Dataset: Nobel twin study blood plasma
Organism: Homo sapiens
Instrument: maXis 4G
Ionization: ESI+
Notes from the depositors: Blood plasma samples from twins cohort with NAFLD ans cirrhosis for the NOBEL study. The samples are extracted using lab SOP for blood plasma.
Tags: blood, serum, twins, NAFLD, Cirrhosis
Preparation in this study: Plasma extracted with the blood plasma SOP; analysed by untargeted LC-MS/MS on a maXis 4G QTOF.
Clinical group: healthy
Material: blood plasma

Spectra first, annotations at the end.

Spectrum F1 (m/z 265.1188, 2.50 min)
BIG PEAKS (above 20% of base peak): 130.0502 [C5H8NO3+ from *C(CCC(N)=O)C(=O)O]
MID-SIZE PEAKS (5-20%): 84.0446 [C4H6NO+], 91.0542 [C7H7+ benzyl/tropylium], 129.0664 [C5H9N2O2+], 131.0525, 136.0764 [C8H10NO+ from *NC(=O)Cc1ccccc1], 147.0777, 265.1196 [precursor]
SMALL PEAKS (below 5%): 101.0719 [C4H9N2O+], 219.1131 [C12H15N2O2+ loss of CH2O2], 247.1098, 248.0934
Spectrum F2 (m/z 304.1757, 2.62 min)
BIG PEAKS (above 20% of base peak): 85.0283 [C4H5O2+], 203.0554 [C8H11O6+], 304.1763 [precursor]
SMALL PEAKS (below 5%): 86.0315, 93.0328 [C6H5O+], 95.0851 [C7H11+], 101.0253, 103.0385 [C4H7O3+], 119.0344 [C4H7O4+], 144.1034, 158.0596 [C10H8NO+], 181.0193, 183.1406, 185.0427, 190.0735, 199.0217, 245.1056, 260.1470, 262.1272, 263.0026, 264.9482, 299.0197
Spectrum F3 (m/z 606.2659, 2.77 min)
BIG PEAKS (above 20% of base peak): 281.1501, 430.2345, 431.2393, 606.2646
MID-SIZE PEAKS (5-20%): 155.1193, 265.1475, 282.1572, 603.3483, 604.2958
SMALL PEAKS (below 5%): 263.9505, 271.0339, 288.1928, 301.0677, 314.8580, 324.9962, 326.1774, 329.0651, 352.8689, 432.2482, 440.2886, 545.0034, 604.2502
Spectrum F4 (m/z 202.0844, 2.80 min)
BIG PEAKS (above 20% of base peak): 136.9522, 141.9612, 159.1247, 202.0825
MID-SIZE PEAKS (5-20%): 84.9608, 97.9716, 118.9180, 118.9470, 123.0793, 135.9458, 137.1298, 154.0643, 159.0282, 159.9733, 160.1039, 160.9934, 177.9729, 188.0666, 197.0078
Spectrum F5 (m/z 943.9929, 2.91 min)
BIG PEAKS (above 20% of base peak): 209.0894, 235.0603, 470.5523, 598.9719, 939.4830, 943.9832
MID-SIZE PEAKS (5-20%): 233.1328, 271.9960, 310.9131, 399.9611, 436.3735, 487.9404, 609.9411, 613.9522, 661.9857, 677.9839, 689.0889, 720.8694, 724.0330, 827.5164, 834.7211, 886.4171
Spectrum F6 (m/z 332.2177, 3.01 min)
BIG PEAKS (above 20% of base peak): 86.0962 [C5H12N+], 173.1288 [C8H17N2O2+], 201.1234 [C9H17N2O3+]
MID-SIZE PEAKS (5-20%): 87.0554 [C3H7N2O+], 132.1042, 167.0718, 174.1322, 202.1315, 245.1877, 252.0942
SMALL PEAKS (below 5%): 99.0434, 102.0533, 105.9646, 108.9809, 144.0632, 175.1831, 179.0704 [C10H11O3+], 211.1404, 215.0473, 233.0379, 235.0575, 274.1176
Spectrum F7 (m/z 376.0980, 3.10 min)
BIG PEAKS (above 20% of base peak): 149.0714 [C8H9N2O+ from *c1nc2cc(OC)ccc2[nH]1], 210.0217 [C9H8NO3S+], 228.0330 [C9H10NO4S+ from *S(=O)Cc1ncc(C(=O)O)c(OC)c1C]
MID-SIZE PEAKS (5-20%): 134.0457 [C4H8NO4+], 150.0549 [C8H8NO2+], 150.0711, 163.0619, 168.0683, 177.9966, 179.0276 [C8H7N2OS+], 180.0680, 181.0711, 198.0759 [C9H12NO4+], 211.0272
SMALL PEAKS (below 5%): 107.0740, 122.0599, 182.0333, 198.0373, 229.0364, 230.0277 [C12H8NO2S+], 294.1681, 374.2394
Spectrum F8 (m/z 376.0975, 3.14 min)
BIG PEAKS (above 20% of base peak): 149.0715 [C8H9N2O+], 198.0770 [C9H12NO4+], 210.0219 [C9H8NO3S+], 228.0322
MID-SIZE PEAKS (5-20%): 150.0744, 163.0645, 179.0294, 181.0756 [C12H9N2+]
SMALL PEAKS (below 5%): 127.0376, 129.1026, 137.0831, 152.0178, 168.0602, 177.9976, 180.0653 [C9H10NO3+], 182.0889, 211.0285, 258.7111, 285.0535, 333.0492, 358.1030, 366.1512
Spectrum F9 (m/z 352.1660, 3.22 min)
BIG PEAKS (above 20% of base peak): 120.0812 [C8H10N+ phenylalanine immonium], 188.0721, 205.0992, 352.1671 [precursor]
MID-SIZE PEAKS (5-20%): 121.0850, 146.0601 [C9H8NO+], 189.0776, 206.1008
SMALL PEAKS (below 5%): 103.0564, 118.0637, 130.0643, 132.0804 [C9H10N+ from *Cc1c[nH]c2ccccc12], 170.0624, 175.0880, 306.1584, 308.0929
Spectrum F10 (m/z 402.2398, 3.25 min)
BIG PEAKS (above 20% of base peak): 224.1289 [C12H18NO3+], 402.2402 [precursor]
MID-SIZE PEAKS (5-20%): 100.0773, 134.0970 [C9H12N+], 205.1332 [C12H17N2O+], 225.1278 [C16H17O+]
SMALL PEAKS (below 5%): 87.0896, 111.0933, 112.0981, 121.0294, 137.0629, 146.0957, 163.0786, 196.0505, 198.1130 [C10H16NO3+], 206.1320, 210.1240 [C10H16N3O2+], 225.0986, 253.1549 [C13H21N2O3+], 288.2098, 342.9597, 348.0948
Spectrum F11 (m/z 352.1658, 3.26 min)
BIG PEAKS (above 20% of base peak): 120.0811 [C8H10N+ phenylalanine immonium], 188.0706 [C11H10NO2+ from *C(Cc1c[nH]c2ccccc12)C(=O)O], 205.0976 [C11H13N2O2+ from *NC(Cc1c[nH]c2ccccc12)C(=O)O], 352.1668 [precursor]
MID-SIZE PEAKS (5-20%): 121.0838, 146.0592, 159.0913 [C10H11N2+ tryptophan immonium], 189.0726, 306.1606 [C19H20N3O+ loss of CH2O2]
SMALL PEAKS (below 5%): 144.0800 [C10H10N+], 175.0885, 206.1010
Spectrum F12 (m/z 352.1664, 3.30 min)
BIG PEAKS (above 20% of base peak): 120.0814 [C8H10N+ phenylalanine immonium], 188.0710 [C11H10NO2+ from *C(Cc1c[nH]c2ccccc12)C(=O)O], 205.0977 [C11H13N2O2+ from *NC(Cc1c[nH]c2ccccc12)C(=O)O], 352.1664 [precursor]
MID-SIZE PEAKS (5-20%): 121.0832, 146.0602 [C9H8NO+]
SMALL PEAKS (below 5%): 130.0653 [C9H8N+ indolylmethyl (quinolinium)], 132.0803, 144.0814, 147.0621, 159.0916 [C10H11N2+ tryptophan immonium], 170.0616, 175.0898, 189.0743, 206.1014, 306.1606 [C19H20N3O+ loss of CH2O2]
Spectrum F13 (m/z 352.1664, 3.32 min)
BIG PEAKS (above 20% of base peak): 120.0810 [C8H10N+ phenylalanine immonium], 188.0714 [C11H10NO2+ from *C(Cc1c[nH]c2ccccc12)C(=O)O], 205.0980 [C11H13N2O2+ from *NC(Cc1c[nH]c2ccccc12)C(=O)O], 352.1657 [precursor]
MID-SIZE PEAKS (5-20%): 121.0835, 146.0603 [C9H8NO+], 175.0877 [C10H11N2O+], 206.1017
SMALL PEAKS (below 5%): 118.0650, 132.0810, 144.0802, 159.0937, 170.0579, 189.0753, 306.1612 [C19H20N3O+ loss of CH2O2]
Spectrum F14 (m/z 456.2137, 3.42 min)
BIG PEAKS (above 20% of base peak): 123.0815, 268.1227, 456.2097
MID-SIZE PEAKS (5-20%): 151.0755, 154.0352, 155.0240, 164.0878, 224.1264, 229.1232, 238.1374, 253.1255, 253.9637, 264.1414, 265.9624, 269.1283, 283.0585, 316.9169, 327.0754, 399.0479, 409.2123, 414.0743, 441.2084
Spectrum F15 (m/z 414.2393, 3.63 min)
BIG PEAKS (above 20% of base peak): 265.1554 [C14H21N2O3+], 414.2399 [precursor]
SMALL PEAKS (below 5%): 98.0842, 101.1073 [C5H13N2+], 113.0800, 113.1068 [C6H13N2+], 114.1134, 147.0445, 155.1173 [C8H15N2O+], 157.1389, 165.0542, 169.0023, 210.1181, 250.1224, 266.1603, 412.1523
Spectrum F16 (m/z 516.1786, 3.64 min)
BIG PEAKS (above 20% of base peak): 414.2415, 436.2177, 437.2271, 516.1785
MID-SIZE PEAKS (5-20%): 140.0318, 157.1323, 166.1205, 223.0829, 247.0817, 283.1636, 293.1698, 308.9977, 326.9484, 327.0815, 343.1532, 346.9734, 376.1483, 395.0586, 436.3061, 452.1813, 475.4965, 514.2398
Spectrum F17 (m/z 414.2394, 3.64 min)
BIG PEAKS (above 20% of base peak): 414.2392 [precursor]
MID-SIZE PEAKS (5-20%): 265.1555 [C14H21N2O3+]
SMALL PEAKS (below 5%): 97.0764, 98.0846, 101.1078 [C5H13N2+], 111.0935, 113.1067 [C6H13N2+], 114.1148, 134.0973 [C9H12N+], 138.1156, 139.1212, 147.0432, 155.1181 [C8H15N2O+], 156.1215, 157.1324, 169.0044, 189.1104, 266.1587, 304.0237, 304.2067, 412.0956, 412.1616
Spectrum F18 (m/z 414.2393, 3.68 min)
BIG PEAKS (above 20% of base peak): 414.2394 [precursor]
MID-SIZE PEAKS (5-20%): 265.1552 [C14H21N2O3+]
SMALL PEAKS (below 5%): 97.0754, 98.0839, 101.1065 [C5H13N2+], 111.0907, 113.1069 [C6H13N2+], 114.1142, 147.0431, 155.1183 [C8H15N2O+], 165.0555 [C9H9O3+], 250.1292, 260.1734, 266.1576, 267.1589
Spectrum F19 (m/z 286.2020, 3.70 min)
BIG PEAKS (above 20% of base peak): 85.0285 [C4H5O2+], 286.2018 [precursor]
MID-SIZE PEAKS (5-20%): 227.1294
SMALL PEAKS (below 5%): 76.0388, 83.0854, 86.0327, 97.1018 [C7H13+], 109.1028, 112.1154, 125.0979, 128.9812, 140.9462, 144.1019 [C7H14NO2+], 152.9750, 183.1156, 184.9627, 206.0446, 210.8494, 224.0338, 226.1088, 236.0980, 265.7209
Spectrum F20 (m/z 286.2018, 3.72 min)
BIG PEAKS (above 20% of base peak): 85.0283 [C4H5O2+], 286.2020 [precursor]
MID-SIZE PEAKS (5-20%): 227.1277 [C12H19O4+ loss of C3H9N]
SMALL PEAKS (below 5%): 79.0537, 86.0324, 97.1009 [C7H13+], 144.1018 [C7H14NO2+], 228.1320

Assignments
F1 (265.1188): Phenylacetylglutamine, C13H16N2O4, [M+H]+, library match (level 2). SMILES NC(=O)CCC(NC(=O)Cc1ccccc1)C(=O)O
F2 (304.1757): CAR 7:1;O2, C14H25NO6, [M+H]+; acylcarnitine by its class-specific fragments.
F3 (606.2659): No annotation.
F4 (202.0844): No confident match or formula.
F5 (943.9929): No annotation.
F6 (332.2177): Ion C15H30N3O5+, likely [M+H]+ of C15H29N3O5; structure open. Class: Carboxylic acids and derivatives.
Ranked candidates for C15H29N3O5 [M+H]+: Ser-Leu-Leu, CC(C)CC(NC(=O)C(CC(C)C)NC(=O)C(N)CO)C(=O)O, p=0.23; Ser-Leu-Ile, CCC(C)C(NC(=O)C(CC(C)C)NC(=O)C(N)CO)C(=O)O, p=0.09; Ser-Ile-Leu, CCC(C)C(NC(=O)C(N)CO)C(=O)NC(CC(C)C)C(=O)O, p=0.07; Ser-Ile-Ile, CCC(C)C(NC(=O)C(NC(=O)C(N)CO)C(C)CC)C(=O)O, p=0.05; something else, p=0.56
F7 (376.0980): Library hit: OC(=O)c1cnc(CS(=O)c2nc3cc(OC)ccc3[nH]2)c(C)c1OC; C17H17N3O5S; [M+H]+.
F8 (376.0975): C17H17N3O5S, [M+H]+: COc1ccc2[nH]c(S(=O)Cc3ncc(C(=O)O)c(OC)c3C)nc2c1 or an isomer (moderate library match).
F9 (352.1660): H-phe-trp-oh, C20H21N3O3, [M+H]+, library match (level 2). SMILES c1[nH]c2ccccc2c1CC(NC(=O)C(N)Cc1ccccc1)C(=O)O. Belongs to Organic acids and derivatives > Carboxylic acids and derivatives.
F10 (402.2398): Ion C22H32N3O4+, likely [M+H]+ of C22H31N3O4; structure open.
Ranked candidates for C22H31N3O4 [M+H]+: COc1ccccc1OCC(O)CNCCNCC(=O)Nc1c(C)cccc1C (in silico), p=0.17; something else, p=0.83
F11 (352.1658): Putatively H-phe-trp-oh (C20H21N3O3, [M+H]+): NC(Cc1ccccc1)C(=O)NC(Cc1c[nH]c2ccccc12)C(=O)O. Belongs to Organic acids and derivatives > Carboxylic acids and derivatives.
F12 (352.1664): C20H21N3O3, seen as [M+H]+. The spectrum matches H-phe-trp-oh, NC(Cc1ccccc1)C(=O)NC(Cc1c[nH]c2ccccc12)C(=O)O (MSI level 2).
F13 (352.1664): Putatively H-phe-trp-oh (C20H21N3O3, [M+H]+): NC(Cc1ccccc1)C(=O)NC(Cc1c[nH]c2ccccc12)C(=O)O. Belongs to Carboxylic acids and derivatives.
F14 (456.2137): No annotation.
F15 (414.2393): Cc1cccc(C)c1NC(=O)CN1CCN(CC(O)COc2ccccc2O)CC1 or a close isomer (C23H31N3O4, [M+H]+). Class: Phenol ethers.
Ranked candidates for C23H31N3O4 [M+H]+: Cc1cccc(C)c1NC(=O)CN1CCN(CC(O)COc2ccccc2O)CC1, p=0.30; Cc1cccc(C)c1NC(=O)CN1CCN(CC(O)COc2ccc(O)cc2)CC1 (in silico), p=0.11; something else, p=0.59
F16 (516.1786): Unknown.
F17 (414.2394): Cc1cccc(C)c1NC(=O)CN1CCN(CC(O)COc2ccccc2O)CC1 or a close isomer (C23H31N3O4, [M+H]+). Class: Phenol ethers.
Ranked candidates for C23H31N3O4 [M+H]+: Cc1cccc(C)c1NC(=O)CN1CCN(CC(O)COc2ccccc2O)CC1, p=0.30; Cc1cccc(C)c1NC(=O)CN1CCN(CC(O)COc2ccc(O)cc2)CC1 (in silico), p=0.11; something else, p=0.59
F18 (414.2393): Cc1cccc(C)c1NC(=O)CN1CCN(CC(O)COc2ccccc2O)CC1 or a close isomer (C23H31N3O4, [M+H]+). Class: Phenol ethers.
Ranked candidates for C23H31N3O4 [M+H]+: Cc1cccc(C)c1NC(=O)CN1CCN(CC(O)COc2ccccc2O)CC1, p=0.30; Cc1cccc(C)c1NC(=O)CN1CCN(CC(O)COc2ccc(O)cc2)CC1 (in silico), p=0.11; something else, p=0.59
F19 (286.2020): Level 3: CAR 8:1 | C15H27NO4 | [M+H]+. The chain is known only by its carbons and double bonds.
F20 (286.2018): Composition C15H28NO4+; not identified further.
